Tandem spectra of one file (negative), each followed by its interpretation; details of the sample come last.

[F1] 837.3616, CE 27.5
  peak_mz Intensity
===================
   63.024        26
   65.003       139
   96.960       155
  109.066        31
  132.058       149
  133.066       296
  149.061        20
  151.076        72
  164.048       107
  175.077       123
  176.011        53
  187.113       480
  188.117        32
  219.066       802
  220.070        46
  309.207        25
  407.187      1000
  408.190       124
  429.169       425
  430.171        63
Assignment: Not annotated.

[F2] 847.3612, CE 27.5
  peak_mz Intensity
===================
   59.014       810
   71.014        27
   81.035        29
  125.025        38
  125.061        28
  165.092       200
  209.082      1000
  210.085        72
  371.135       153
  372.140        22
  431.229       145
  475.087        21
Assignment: Unknown.

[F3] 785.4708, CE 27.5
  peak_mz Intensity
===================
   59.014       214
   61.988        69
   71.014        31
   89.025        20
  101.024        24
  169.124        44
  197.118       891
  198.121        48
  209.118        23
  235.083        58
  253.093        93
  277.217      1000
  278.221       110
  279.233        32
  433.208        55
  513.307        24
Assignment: Unassigned.

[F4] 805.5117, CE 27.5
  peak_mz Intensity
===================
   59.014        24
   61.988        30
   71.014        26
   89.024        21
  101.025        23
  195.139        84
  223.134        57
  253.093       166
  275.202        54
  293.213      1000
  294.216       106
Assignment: Unknown.

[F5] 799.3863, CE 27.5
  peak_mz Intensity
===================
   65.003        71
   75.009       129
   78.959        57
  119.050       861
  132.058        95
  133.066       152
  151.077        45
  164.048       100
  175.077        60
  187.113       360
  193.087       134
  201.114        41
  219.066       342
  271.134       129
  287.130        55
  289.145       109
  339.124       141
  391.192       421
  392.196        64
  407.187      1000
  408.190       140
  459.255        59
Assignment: Unassigned.

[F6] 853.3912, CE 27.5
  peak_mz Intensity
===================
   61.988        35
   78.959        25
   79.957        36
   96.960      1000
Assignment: Unassigned.

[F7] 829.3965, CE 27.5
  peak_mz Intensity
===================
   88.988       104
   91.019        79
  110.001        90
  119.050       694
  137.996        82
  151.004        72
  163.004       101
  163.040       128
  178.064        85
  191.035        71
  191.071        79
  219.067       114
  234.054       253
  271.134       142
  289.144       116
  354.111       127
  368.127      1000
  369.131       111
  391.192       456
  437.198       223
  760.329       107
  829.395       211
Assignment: No confident match or formula.

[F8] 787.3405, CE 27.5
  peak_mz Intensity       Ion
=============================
   57.035       122  C3H5O-
   59.014       112 C2H3O2-
   61.988       466
   71.014       109 C3H3O2-
   75.009       277 C2H3O3-
   85.030      1000 C4H5O2-
   87.009        33
   96.960       178
  119.050       108  C8H7O-
  129.020       203 C5H5O4-
  147.030        85 C5H7O5-
  163.040       149 C9H7O3-
  173.009        84 C6H5O6-
  191.020       778 C6H7O7-
  192.024        39
  287.222        34
  337.057       241 C15H13O9-
  431.266        43 C22H39O8-
  449.277        92 C22H41O9-
  579.303       123 C27H47O13-
  623.293        77 C28H47O15-
  641.303       110 C28H49O16-
Assignment: Composition C37H55O18-; not identified further. Estimated probability 0.97.

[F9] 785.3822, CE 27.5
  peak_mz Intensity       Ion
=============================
   59.014       265 C2H3O2-
   71.014       245 C3H3O2-
   72.993        81  C2HO3-
   73.029        52 C3H5O2-
   75.009       160 C2H3O3-
   85.030       240 C4H5O2-
   87.009        78 C3H3O3-
   89.024        54 C3H5O3-
   95.014        50 C5H3O2-
   96.960        87
   99.009        90 C4H3O3-
  101.024        54 C4H5O3-
  108.022        76 C6H4O2-•
  113.025       181 C5H5O3-
  122.025        42
  152.012       126 C7H4O4-•
  167.035       104 C8H7O4-
  249.061        86 C9H13O8-
  267.072        65 C9H15O9-
  373.259        99
  535.313       202 C26H47O11-
  785.382      1000 C35H61O19- precursor
Assignment: Composition C35H61O19-; not identified further. Estimated probability 0.93.

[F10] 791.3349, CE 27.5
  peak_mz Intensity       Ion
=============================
   59.014       295 C2H3O2-
   71.014       285 C3H3O2-
   72.993        74  C2HO3-
   73.030        95 C3H5O2-
   75.009       134 C2H3O3-
   85.030       177 C4H5O2-
   87.009        84 C3H3O3-
   89.025        71 C3H5O3-
   95.014        44 C5H3O2-
   96.960       225
   99.009        81 C4H3O3-
  101.025        92 C4H5O3-
  113.025       197 C5H5O3-
  116.929        62
  207.102        39
  209.119        98 C12H17O3-
  225.114        48 C12H17O4-
  249.062        61 C9H13O8-
  455.266        40 C24H39O8-
  497.277        41 C26H41O9-
  747.345      1000 C35H55O17-
  748.349       242
Assignment: Ion C36H55O19-, likely [M-H]- of C36H56O19; structure open. Estimated probability 0.94.

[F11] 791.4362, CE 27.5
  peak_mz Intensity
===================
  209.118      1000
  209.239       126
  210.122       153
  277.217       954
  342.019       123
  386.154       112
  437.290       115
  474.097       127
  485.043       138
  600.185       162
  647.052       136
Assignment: No annotation.

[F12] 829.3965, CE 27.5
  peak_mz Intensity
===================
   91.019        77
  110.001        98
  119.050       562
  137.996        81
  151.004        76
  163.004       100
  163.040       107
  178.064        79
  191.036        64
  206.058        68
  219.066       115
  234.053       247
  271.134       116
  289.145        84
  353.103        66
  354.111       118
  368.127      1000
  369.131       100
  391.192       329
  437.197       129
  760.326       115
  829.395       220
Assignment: No confident match or formula.

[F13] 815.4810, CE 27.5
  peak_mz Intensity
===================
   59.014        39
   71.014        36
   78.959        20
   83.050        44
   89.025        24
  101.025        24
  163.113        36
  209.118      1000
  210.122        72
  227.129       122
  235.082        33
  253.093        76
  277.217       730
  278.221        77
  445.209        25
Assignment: No confident match or formula.

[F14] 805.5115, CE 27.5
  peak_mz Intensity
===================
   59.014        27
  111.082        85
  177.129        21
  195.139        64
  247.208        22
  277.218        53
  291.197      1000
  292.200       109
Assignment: Unknown.

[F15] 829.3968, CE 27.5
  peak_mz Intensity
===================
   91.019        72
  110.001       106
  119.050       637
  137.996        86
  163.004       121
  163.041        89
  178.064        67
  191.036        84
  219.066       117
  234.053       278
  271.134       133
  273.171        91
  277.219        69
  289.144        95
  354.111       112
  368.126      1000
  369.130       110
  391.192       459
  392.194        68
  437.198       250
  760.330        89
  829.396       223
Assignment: Unknown.

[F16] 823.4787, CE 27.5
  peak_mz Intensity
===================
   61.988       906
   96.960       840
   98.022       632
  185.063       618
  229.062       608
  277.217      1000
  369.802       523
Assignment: No annotation.

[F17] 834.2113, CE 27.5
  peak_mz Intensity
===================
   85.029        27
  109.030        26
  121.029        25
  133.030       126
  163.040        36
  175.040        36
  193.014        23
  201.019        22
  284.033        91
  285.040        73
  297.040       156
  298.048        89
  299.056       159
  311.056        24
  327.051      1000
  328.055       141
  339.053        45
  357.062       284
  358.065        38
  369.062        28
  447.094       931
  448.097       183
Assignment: Not annotated.

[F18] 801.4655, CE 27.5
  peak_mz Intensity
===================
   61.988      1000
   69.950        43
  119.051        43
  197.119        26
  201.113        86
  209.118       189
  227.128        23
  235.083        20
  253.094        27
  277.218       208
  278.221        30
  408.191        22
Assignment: No annotation.

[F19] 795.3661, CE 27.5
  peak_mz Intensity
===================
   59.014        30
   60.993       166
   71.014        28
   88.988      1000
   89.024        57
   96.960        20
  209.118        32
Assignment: No annotation.

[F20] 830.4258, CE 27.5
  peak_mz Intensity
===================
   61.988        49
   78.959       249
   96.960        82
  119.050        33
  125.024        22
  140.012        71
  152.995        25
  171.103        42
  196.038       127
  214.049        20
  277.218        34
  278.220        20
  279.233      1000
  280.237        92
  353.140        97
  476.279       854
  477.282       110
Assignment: No confident match or formula.

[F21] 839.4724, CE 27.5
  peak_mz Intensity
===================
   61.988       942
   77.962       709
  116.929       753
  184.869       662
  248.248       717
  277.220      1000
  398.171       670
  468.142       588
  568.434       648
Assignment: Unassigned.

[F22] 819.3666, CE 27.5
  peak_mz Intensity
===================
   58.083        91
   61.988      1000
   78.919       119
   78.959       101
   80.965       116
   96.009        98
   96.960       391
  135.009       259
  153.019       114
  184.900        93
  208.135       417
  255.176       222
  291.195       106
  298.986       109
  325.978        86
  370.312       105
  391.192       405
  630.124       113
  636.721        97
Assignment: Not annotated.

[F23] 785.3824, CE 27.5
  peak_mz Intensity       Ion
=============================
   57.034        51  C3H5O-
   59.014       312 C2H3O2-
   71.014       293 C3H3O2-
   72.993        82  C2HO3-
   73.029        48 C3H5O2-
   75.009       177 C2H3O3-
   85.030       277 C4H5O2-
   87.009        80 C3H3O3-
   89.025       106 C3H5O3-
   96.960        55
   99.009       114 C4H3O3-
  101.025        81 C4H5O3-
  108.022       107 C6H4O2-•
  113.025       195 C5H5O3-
  152.012       191 C7H4O4-•
  167.035       233 C8H7O4-
  179.108        90 C11H15O2-
  191.020        49 C6H7O7-
  249.062       118 C9H13O8-
  373.260        84 C20H37O6-
  535.312       173 C26H47O11-
  785.382      1000 C35H61O19- precursor
Assignment: Composition C35H61O19-; not identified further. Estimated probability 0.93.

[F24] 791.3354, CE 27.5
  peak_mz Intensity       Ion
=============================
   59.014       316 C2H3O2-
   71.014       264 C3H3O2-
   72.993        56  C2HO3-
   73.030        93 C3H5O2-
   75.009       155 C2H3O3-
   83.014        34
   85.030       196 C4H5O2-
   87.009        59 C3H3O3-
   89.024        58 C3H5O3-
   95.014        40 C5H3O2-
   96.960       128
   99.009        89 C4H3O3-
  101.025        84 C4H5O3-
  113.025       174 C5H5O3-
  116.929        42
  209.118        56 C12H17O3-
  249.062        67 C9H13O8-
  275.203        35
  293.213        83 C18H29O3-
  455.269        36
  747.345      1000 C35H55O17-
  748.349       258
Assignment: Ion C36H55O19-, likely [M-H]- of C36H56O19; structure open. Estimated probability 0.95.

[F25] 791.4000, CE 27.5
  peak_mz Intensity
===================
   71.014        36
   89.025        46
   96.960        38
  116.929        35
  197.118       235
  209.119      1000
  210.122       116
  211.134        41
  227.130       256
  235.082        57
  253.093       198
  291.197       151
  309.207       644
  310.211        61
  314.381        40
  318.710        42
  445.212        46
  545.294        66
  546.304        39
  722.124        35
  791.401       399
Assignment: Not annotated.

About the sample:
Source given for the study: Rhynchosia volubilis
Instrument: Q Exactive
Project: Reference metabolome of Rhynchosia volubilis, several tissues, redundant spectra removed
